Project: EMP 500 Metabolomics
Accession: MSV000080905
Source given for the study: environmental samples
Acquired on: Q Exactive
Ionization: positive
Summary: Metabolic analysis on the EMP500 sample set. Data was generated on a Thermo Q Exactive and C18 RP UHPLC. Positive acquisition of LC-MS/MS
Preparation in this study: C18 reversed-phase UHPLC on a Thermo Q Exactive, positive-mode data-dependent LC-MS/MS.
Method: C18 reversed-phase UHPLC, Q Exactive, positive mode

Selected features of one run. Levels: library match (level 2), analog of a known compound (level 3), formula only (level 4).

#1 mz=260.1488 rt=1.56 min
["70.0654","9" C4H8N+ / "71.0858","3" / "86.0965","5" C5H12N+ / "99.0804","4" C6H11O+ / "100.0392","56" C4H6NO2+ / "102.0548","3" / "116.0706","6" C5H10NO2+ / "118.0498","18" C4H8NO3+ / "132.1018","3" / "139.0751","3" / "143.1066","6" C8H15O2+ / "146.0448","100" C5H8NO4+ / "188.0705","4" / "196.1330","5" C11H18NO2+ loss of CH2O2 + H2O / "214.1437","12" C11H20NO3+ loss of CH2O2 / "260.1494","4" C12H22NO5+ precursor]
Ion C12H22NO5+, likely [M+H]+ of C12H21NO5; structure open. Likely class: Carboxylic acids and derivatives. Confidence 0.91.

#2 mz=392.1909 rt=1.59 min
["70.0654","10" / "71.0858","6" C5H11+ / "84.0808","5" / "85.0285","7" C4H5O2+ / "86.0963","6" / "107.0491","12" C7H7O+ / "116.0707","5" / "135.0805","7" C9H11O+ / "137.0595","10" C8H9O2+ / "149.0233","37" C8H5O3+ / "150.0268","6" / "153.0544","10" C8H9O3+ / "163.0754","39" C10H11O2+ / "167.0702","79" C9H11O3+ / "185.0807","49" C9H13O4+ / "195.1015","37" C11H15O3+ / "213.1120","100" C11H17O4+ / "244.1078","8"]
Composition C17H30NO9+; not identified further. Confidence 0.99.

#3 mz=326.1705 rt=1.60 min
["70.0653","8" C4H8N+ / "71.0857","4" / "89.0596","5" C4H9O2+ / "95.0603","4" C5H7N2+ / "110.0712","13" C5H8N3+ / "156.0768","5" C6H10N3O2+ / "183.1492","4" / "253.1543","4" / "262.1546","8" C14H20N3O2+ loss of CH2O2 + H2O / "265.1542","6" C14H21N2O3+ loss of CH3NO2 / "280.1650","100" C14H22N3O3+ loss of CH2O2 / "281.1707","7" / "326.1704","86" C15H24N3O5+ precursor]
Ion C15H24N3O5+, likely [M+H]+ of C15H23N3O5; structure open. Likely class: Carboxylic acids and derivatives. Confidence 0.81.
Chance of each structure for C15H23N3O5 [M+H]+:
- 0.20 O=C(O)CCCCCCCC(=O)NC(Cc1cnc[nH]1)C(=O)O (in silico)
- 0.80 something else

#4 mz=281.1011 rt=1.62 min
["70.0654","16" / "81.0336","94" C5H5O+ / "87.0441","12" C4H7O2+ / "175.0876","13" / "177.0547","23" C10H9O3+ / "185.0805","12" C9H13O4+ loss of C5H4O2 / "191.0702","24" C11H11O3+ loss of C3H6O3 / "192.0778","13" C11H12O3+• / "204.0782","25" C12H12O3+• / "209.0805","17" C11H13O4+ loss of C3H4O2 / "219.0656","15" C12H11O4+ loss of C2H6O2 / "220.0733","16" C12H12O4+• / "221.0808","58" C12H13O4+ loss of C2H4O2 / "223.0962","13" C12H15O4+ loss of C2H2O2 / "234.0888","14" C13H14O4+• / "235.0959","25" C13H15O4+ loss of CH2O2 / "263.0910","100" C14H15O5+ loss of H2O / "281.1007","28" C14H17O6+ precursor]
Precursor ion composition C14H17O6+; no structure assigned.

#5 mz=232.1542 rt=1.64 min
["72.0446","26" C3H6NO+ / "72.0810","12" C4H10N+ / "86.0965","7" C5H12N+ / "118.0498","100" C4H8NO3+ / "172.1331","4" / "186.1485","3" / "232.1538","6" C11H22NO4+ precursor]
Composition C11H22NO4+; not identified further. Confidence 0.99.

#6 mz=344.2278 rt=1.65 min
["70.0654","3" / "86.0964","4" / "89.0597","100" C4H9O2+ from *CCOCCO / "116.0705","9" / "133.0858","65" C6H13O3+ from *CCOCCOCCO / "177.1121","16" C8H17O4+ from *CCOCCOCCOCCO / "201.1233","3" / "327.2008","26" C14H31O8+ loss of NH3]
heptaethylene glycol, OCCOCCOCCOCCOCCOCCOCCO; C14H30O8, [M+NH4]+. No standard was run. Likely class: Organooxygen compounds. Confidence 0.96.
Chance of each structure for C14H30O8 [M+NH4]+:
- 0.96 heptaethylene glycol, OCCOCCOCCOCCOCCOCCOCCO
- 0.04 something else

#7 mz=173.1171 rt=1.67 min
["55.0182","3" / "81.0699","20" C6H9+ loss of C3H8O3 / "95.0855","22" C7H11+ loss of C2H6O3 / "97.0647","100" C6H9O+ loss of C3H8O2 / "98.0680","3" / "123.0803","20" C8H11O+ loss of CH6O2 / "141.0909","77" C8H13O2+ loss of CH4O / "142.0943","4"]
Composition C9H17O3+; not identified further. Confidence 1.00.

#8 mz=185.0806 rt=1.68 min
["110.0362","6" / "125.0596","42" C7H9O2+ loss of C2H4O2 / "139.0389","4" C7H7O3+ loss of C2H6O / "153.0546","100" C8H9O3+ loss of CH4O / "154.0625","28" C8H10O3+• / "170.0573","7" / "185.0807","37" C9H13O4+ precursor]
Level 2: 3,4,5-Trimethoxyphenol | C9H12O4 | [M+H]+ | COc1cc(O)cc(OC)c1OC

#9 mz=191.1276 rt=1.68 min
["81.0700","14" C6H9+ / "95.0855","17" C7H11+ loss of C2H8O4 / "97.0647","88" C6H9O+ loss of C3H10O3 / "123.0803","18" C8H11O+ loss of CH8O3 / "141.0909","100" C8H13O2+ loss of CH6O2 / "142.0942","4"]
Ion C9H19O4+, likely [M+H]+ of C9H18O4; structure open. Confidence 0.95.
Chance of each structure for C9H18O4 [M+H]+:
- 0.04 2-(methoxymethyl)-4,6-dimethyloxane-3,5-diol, COCC1OC(C)C(O)C(C)C1O
- 0.04 methyl (6S)-6,8-dihydroxyoctanoate, COC(=O)CCCCC(O)CCO
- 0.04 2-(methoxymethyl)-5,6-dimethyloxane-3,4-diol, COCC1OC(C)C(C)C(O)C1O
- 0.88 something else

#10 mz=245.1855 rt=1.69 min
["81.0700","6" C6H9+ / "84.0808","14" C5H10N+ / "86.0601","9" C4H8NO+ / "86.0965","100" C5H12N+ / "95.0491","11" C6H7O+ / "99.0440","19" C5H7O2+ / "109.0648","7" C7H9O+ / "132.0291","9" / "135.0803","10" C9H11O+ / "151.1117","7" C10H15O+ loss of C2H10N2O2 / "153.0910","9" C9H13O2+ loss of C3H12N2O / "167.1066","7" C10H15O2+ loss of C2H10N2O / "169.1223","8" C10H17O2+ loss of C2H8N2O / "182.1539","6" C11H20NO+ loss of CH5NO2 / "193.1221","7" / "209.1171","8" / "211.1328","10" / "245.1860","6" C12H25N2O3+ precursor]
Ion C12H25N2O3+, likely [M+H]+ of C12H24N2O3; structure open. Likely class: Carboxylic acids and derivatives. Confidence 0.97.
Chance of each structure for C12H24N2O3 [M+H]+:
- 0.05 H-Leu-Ile-OH, CCC(C)C(NC(=O)C(N)CC(C)C)C(=O)O
- 0.05 Isoleucylisoleucine, CCC(C)C(N)C(=O)NC(C(=O)O)C(C)CC
- 0.04 Leucylleucine, CC(C)CC(N)C(=O)NC(CC(C)C)C(=O)O
- 0.86 something else

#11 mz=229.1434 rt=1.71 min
["69.0701","7" C5H9+ / "70.0654","13" / "71.0494","11" C4H7O+ / "93.0698","9" C7H9+ / "95.0491","60" C6H7O+ / "95.0855","5" C7H11+ / "99.0440","100" C5H7O2+ / "107.0854","5" C8H11+ / "109.0647","27" C7H9O+ / "133.1011","13" C10H13+ loss of C2H8O4 / "135.0803","35" C9H11O+ loss of C3H10O3 / "151.1117","13" C10H15O+ loss of C2H6O3 / "153.0909","22" C9H13O2+ loss of C3H8O2 / "169.1222","26" C10H17O2+ loss of C2H4O2 / "175.1116","8" C12H15O+ loss of 3 H2O / "182.0923","15" / "193.1222","7" C12H17O2+ loss of 2 H2O / "211.1324","7" C12H19O3+ loss of H2O]
Level 4: C12H20O4 | [M+H]+.

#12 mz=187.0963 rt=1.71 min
["79.0544","10" C6H7+ / "81.0700","22" C6H9+ / "85.0285","4" / "95.0855","32" C7H11+ loss of C2H4O4 / "97.0646","4" / "105.0698","12" C8H9+ loss of CH6O4 / "109.0647","16" C7H9O+ loss of C2H6O3 / "123.0804","100" C8H11O+ loss of CH2O2 + H2O / "124.0836","5" / "137.0597","27" C8H9O2+ loss of CH6O2 / "141.0909","12" C8H13O2+ loss of CH2O2 / "151.0753","35" C9H11O2+ loss of 2 H2O / "169.0859","16" C9H13O3+ loss of H2O / "187.0966","6" C9H15O4+ precursor]
Ion C9H15O4+, likely [M+H]+ of C9H14O4; structure open. Confidence 0.96.

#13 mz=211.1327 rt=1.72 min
["71.0494","12" C4H7O+ / "93.0698","8" C7H9+ / "95.0491","43" C6H7O+ / "95.0855","4" / "99.0440","100" C5H7O2+ / "107.0854","4" / "109.0647","22" C7H9O+ / "111.0803","3" / "133.1010","9" C10H13+ loss of C2H6O3 / "135.0803","20" C9H11O+ loss of C3H8O2 / "149.0597","4" C9H9O2+ loss of C3H10O / "151.0389","5" / "151.1117","10" C10H15O+ loss of C2H4O2 / "153.0909","15" C9H13O2+ loss of C3H6O / "169.1222","26" C10H17O2+ loss of C2H2O / "175.1114","4"]
Composition C12H19O3+; not identified further. Confidence 1.00.

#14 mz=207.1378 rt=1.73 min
["84.9597","11" / "85.0284","100" C4H5O2+ / "105.0698","27" C8H9+ / "107.0854","16" C8H11+ / "109.1012","18" C8H13+ loss of C5H6O2 / "119.0855","25" C9H11+ loss of C4H8O2 / "121.1010","17" C9H13+ loss of C4H6O2 / "123.1167","82" C9H15+ loss of C4H4O2 / "130.1225","12" / "143.1065","22" C8H15O2+ loss of C5H4 / "145.1011","18" C11H13+ loss of C2H6O2 / "147.0804","14" C10H11O+ loss of C3H8O / "147.1167","38" C11H15+ loss of C2H4O2 / "149.0960","42" C10H13O+ loss of C3H6O / "156.1383","25" / "171.1012","19" / "189.1272","19" C13H17O+ loss of H2O / "207.1376","72" C13H19O2+ precursor]
Composition C13H19O2+; not identified further. Confidence 1.00.

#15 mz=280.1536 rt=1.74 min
["60.0812","12" C3H10N+ protonated trimethylamine / "70.0654","11" / "85.0284","100" C4H5O2+ acylcarnitine marker / "91.0541","6" C7H7+ benzyl/tropylium / "112.0868","7" / "144.1018","3" C7H14NO2+ / "221.0809","8" C12H13O4+ from *CC(CC(=O)O)OC(=O)Cc1ccccc1 / "280.1536","42" C15H22NO4+ precursor]
C15H22NO4, seen as [M]+. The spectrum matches Phenylacetyl-carnitine, c1ccccc1CC(=O)OC(CC(=O)O)C[N+](C)(C)C (MSI level 2). No standard was run, so an isomer is possible.

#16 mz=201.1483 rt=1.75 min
["67.0545","10" C5H7+ / "71.0494","66" C4H7O+ / "73.0650","50" C4H9O+ / "81.0700","23" C6H9+ / "85.0648","16" C5H9O+ / "93.0698","30" C7H9+ / "95.0854","54" C7H11+ / "97.0647","100" C6H9O+ / "99.0803","86" C6H11O+ / "105.0698","14" C8H9+ loss of C3H12O3 / "111.0803","11" C7H11O+ loss of C4H10O2 / "119.0854","10" C9H11+ loss of C2H10O3 / "137.0961","11" C9H13O+ loss of C2H8O2 / "137.1324","19" C10H17+ loss of CH2O2 + H2O / "147.1168","12" C11H15+ loss of 3 H2O / "153.1272","13" C10H17O+ loss of CH4O2 / "165.1273","13" C11H17O+ loss of 2 H2O / "183.1377","53" C11H19O2+ loss of H2O]
Ion C11H21O3+, likely [M+H]+ of C11H20O3; structure open. Confidence 0.87.

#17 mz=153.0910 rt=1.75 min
["95.0490","100" C6H7O+ loss of C3H6O / "96.0524","4" / "107.0854","4" / "112.0392","13" / "140.0341","44"]
Composition C9H13O2+; not identified further. Confidence 1.00.

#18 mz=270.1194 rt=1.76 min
["69.0701","12" C5H9+ / "70.0654","4" C4H8N+ / "96.0806","3" / "115.0752","3" / "139.0249","33" C4H3N4O2+ / "151.0251","4" C5H3N4O2+ / "181.1082","13" C8H13N4O+ loss of C2H3NO3 / "207.0875","62" C9H11N4O2+ loss of CH5NO2 / "208.0907","3" / "227.1139","9" C9H15N4O3+ loss of HNCO / "253.0928","100" C10H13N4O4+ loss of NH3 / "254.0962","6"]
Ion C10H16N5O4+, likely [M+H]+ of C10H15N5O4; structure open. Likely class: Carboxylic acids and derivatives. Confidence 0.92.

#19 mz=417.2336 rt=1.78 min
["55.0547","3" / "70.0654","8" C4H8N+ / "72.0810","100" C4H10N+ / "86.0964","11" C5H12N+ / "89.0597","14" C4H9O2+ / "101.0709","5" C4H9N2O+ / "133.0859","9" C6H13O3+ / "141.0658","8" C6H9N2O2+ / "143.1178","8" C7H15N2O+ / "159.0765","6" C6H11N2O3+ / "171.1126","3" / "187.0714","10" C7H11N2O4+ / "187.1074","6" C8H15N2O3+ / "228.1343","6" C10H18N3O3+ / "229.1178","3" / "231.1703","12" C11H23N2O3+ / "246.1447","4" / "286.1389","8" C12H20N3O5+]
Ion C18H33N4O7+, likely [M+H]+ of C18H32N4O7; structure open. Confidence 0.91.

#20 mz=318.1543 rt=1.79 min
["68.0497","18" C4H6N+ / "71.0858","7" C5H11+ / "84.0444","31" C4H6NO+ / "84.0808","13" C5H10N+ / "99.0804","7" C6H11O+ / "110.0599","7" C6H8NO+ / "112.0392","16" C5H6NO2+ / "114.0549","28" C5H8NO2+ / "128.0705","12" C6H10NO2+ / "140.0341","10" C6H6NO3+ / "156.0654","28" C7H10NO3+ / "158.0448","100" C6H8NO4+ / "158.1174","7" C8H16NO2+ / "174.0760","12" C7H12NO4+ / "186.0396","61" C7H8NO5+ / "204.0502","73" C7H10NO6+ / "272.1487","21" C13H22NO5+ loss of CH2O2 / "318.1543","9" C14H24NO7+ precursor]
Ion C14H24NO7+, likely [M+H]+ of C14H23NO7; structure open. Confidence 0.98.

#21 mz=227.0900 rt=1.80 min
["69.0702","19" C5H9+ / "73.0286","45" C3H5O2+ / "85.0648","12" C5H9O+ / "123.0439","14" C7H7O2+ / "123.0803","14" C8H11O+ / "126.0297","18" / "140.0465","56" C7H8O3+• / "149.0961","12" C10H13O+ loss of CH2O4 / "155.0702","99" C8H11O3+ loss of C3H4O2 / "165.0658","10" / "167.0702","26" C9H11O3+ loss of C2H4O2 / "177.0546","10" C10H9O3+ loss of CH6O2 / "181.0494","100" C9H9O4+ loss of C2H6O / "182.0923","57" / "191.1063","10" / "209.0808","30" C11H13O4+ loss of H2O / "209.1165","10" / "227.0914","22" C11H15O5+ precursor]
Ion C11H15O5+, likely [M+H]+ of C11H14O5; structure open. Likely class: Organooxygen compounds. Confidence 0.94.
Chance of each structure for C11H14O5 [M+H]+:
- 0.44 COc1cc(C(=O)CCO)cc(OC)c1O
- 0.03 COc1cc(C(=O)CCO)cc(CO)c1O
- 0.53 something else

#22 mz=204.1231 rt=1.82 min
["60.0448","14" / "79.0544","8" C6H7+ / "81.0700","19" C6H9+ / "95.0855","20" C7H11+ / "96.0443","4" / "97.0284","3" / "105.0698","7" C8H9+ loss of CH9NO4 / "114.0549","5" / "123.0804","100" C8H11O+ loss of CH7NO3 / "124.0838","4" / "126.0549","3" / "141.0909","36" C8H13O2+ loss of CH5NO2 / "144.1383","6" / "145.0519","3" / "151.0753","27" C9H11O2+ loss of 2 H2O + NH3 / "169.0859","31" C9H13O3+ loss of H2O + NH3 / "187.0964","71" C9H15O4+ loss of NH3 / "188.0999","3"]
Composition C9H18NO4+; not identified further. Confidence 1.00.

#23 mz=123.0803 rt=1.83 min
["56.9652","29" / "67.0545","14" C5H7+ loss of C3H4O / "70.0128","17" / "79.0180","100" C5H3O+ loss of C3H8 / "79.0544","25" C6H7+ loss of C2H4O / "81.0700","11" C6H9+ loss of C2H2O / "88.0232","50" / "95.0490","5" C6H7O+ loss of C2H4 / "95.0855","23" C7H11+ loss of CO / "105.0697","6" C8H9+ loss of H2O / "123.0803","24" C8H11O+ precursor]
Ion C8H11O+, likely [M+H]+ of C8H10O; structure open. Confidence 0.97.

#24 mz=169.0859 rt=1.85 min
["67.0545","9" C5H7+ / "79.0544","27" C6H7+ loss of C3H6O3 / "81.0700","38" C6H9+ loss of C3H4O3 / "95.0491","12" C6H7O+ loss of C3H6O2 / "95.0855","94" C7H11+ loss of C2H2O3 / "99.0076","6" C4H3O3+ loss of C5H10 / "105.0699","19" C8H9+ loss of CH2O2 + H2O / "109.0284","11" C6H5O2+ loss of C3H8O / "109.0647","11" C7H9O+ loss of C2H4O2 / "111.0440","6" C6H7O2+ loss of C3H6O / "111.0804","6" C7H11O+ loss of C2H2O2 / "123.0804","100" C8H11O+ loss of CH2O2 / "123.1164","6" / "125.0598","6" C7H9O2+ loss of C2H4O / "141.0545","12" C7H9O3+ loss of C2H4 / "141.0909","8" C8H13O2+ loss of CO / "151.0753","24" C9H11O2+ loss of H2O / "169.0865","8" C9H13O3+ precursor]
Composition C9H13O3+; not identified further. Confidence 1.00. Co-elutes with 22, which gives this ion as a fragment: possibly formed in the source.

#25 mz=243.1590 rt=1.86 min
["86.0964","21" / "95.0491","53" C6H7O+ / "99.0440","50" C5H7O2+ / "101.0596","30" C5H9O2+ / "107.0854","32" C8H11+ / "109.0647","34" C7H9O+ / "109.1011","18" C8H13+ / "119.0855","21" C9H11+ / "121.1011","22" C9H13+ / "123.0803","47" C8H11O+ / "125.0960","40" C8H13O+ / "143.1067","29" C8H15O2+ / "149.0961","92" C10H13O+ loss of C3H10O3 / "153.0909","24" C9H13O2+ loss of C4H10O2 / "167.1066","23" C10H15O2+ loss of C3H8O2 / "189.1273","20" C13H17O+ loss of 3 H2O / "207.1379","100" C13H19O2+ loss of 2 H2O / "225.1483","21" C13H21O3+ loss of H2O]
Precursor ion composition C13H23O4+; no structure assigned.

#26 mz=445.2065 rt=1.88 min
["95.0490","5" C6H7O+ / "111.0440","16" C6H7O2+ / "119.0854","6" C9H11+ / "145.1010","5" C11H13+ / "147.0803","5" C10H11O+ / "155.1065","5" / "159.0804","6" C11H11O+ / "159.1167","6" C12H15+ / "175.0753","11" C11H11O2+ / "187.1115","8" C13H15O+ / "193.0858","21" C11H13O3+ / "199.1114","9" C14H15O+ / "211.1115","5" C15H15O+ / "217.1223","8" C14H17O2+ / "229.1220","6" C15H17O2+ / "247.1325","22" C15H19O3+ / "265.1429","100" C15H21O4+ / "266.1463","6"]
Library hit: CC(C=CC1(O)C2(C)COC1(C)CC(OC1OC(CO)C(O)C(O)C1O)C2)=CC(=O)O; C21H32O10; [M+H]+. Regioisomers cannot be ruled out by MS2. Compound class: Prenol lipids.

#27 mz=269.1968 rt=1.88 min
["69.0701","4" C5H9+ / "70.0654","100" C4H8N+ / "73.0286","5" C3H5O2+ / "99.0439","5" C5H7O2+ / "109.0648","9" C7H9O+ / "112.0869","69" C5H10N3+ / "123.0802","5" C8H11O+ / "132.0768","9" C4H10N3O2+ / "141.0909","5" C8H13O2+ / "173.0959","5" / "187.0961","5" / "208.1693","5" / "233.1168","5" / "234.1596","5" C13H20N3O+ loss of H2O + NH3 / "251.1248","4" / "251.1750","6" / "252.1688","13" / "269.1947","19" C13H25N4O2+ precursor]
Best ion formula, uncertain: C13H25N4O2+. Confidence 0.71.

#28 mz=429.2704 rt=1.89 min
["70.0654","77" C4H8N+ / "72.0811","7" C4H10N+ / "86.0965","8" C5H12N+ / "101.0709","5" C4H9N2O+ / "116.0706","3" / "173.1284","21" C8H17N2O2+ / "184.0729","5" / "201.1233","4" / "229.1546","100" C11H21N2O3+ / "230.1576","6"]
Ion C20H37N4O6+, likely [M+H]+ of C20H36N4O6; structure open. Confidence 0.99.
Chance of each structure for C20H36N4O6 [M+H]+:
- 0.09 CCC(C)C(NC(=O)C1CCCN1C(=O)C(NC(=O)C(N)C(C)O)C(C)C)C(=O)O (in silico)
- 0.03 CC(C)CC(NC(=O)C1CCCN1C(=O)C(NC(=O)C(N)C(C)O)C(C)C)C(=O)O (in silico)
- 0.88 something else

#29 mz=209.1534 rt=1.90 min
["71.0494","97" C4H7O+ / "93.0698","68" C7H9+ / "99.0440","84" C5H7O2+ / "99.0804","84" C6H11O+ / "105.0698","47" C8H9+ / "107.0855","50" C8H11+ / "119.0854","68" C9H11+ loss of C4H10O2 / "121.1011","47" C9H13+ loss of C4H8O2 / "123.0803","57" C8H11O+ loss of C5H10O / "131.0854","70" C10H11+ loss of C3H10O2 / "133.1010","98" C10H13+ loss of C3H8O2 / "149.0596","56" / "149.0961","52" C10H13O+ loss of C3H8O / "151.1117","100" C10H15O+ loss of C3H6O / "153.0909","59" C9H13O2+ loss of C4H8 / "173.1323","57" C13H17+ loss of 2 H2O / "191.1428","38" C13H19O+ loss of H2O / "209.1519","41" C13H21O2+ precursor]
Composition C13H21O2+; not identified further. Confidence 1.00.
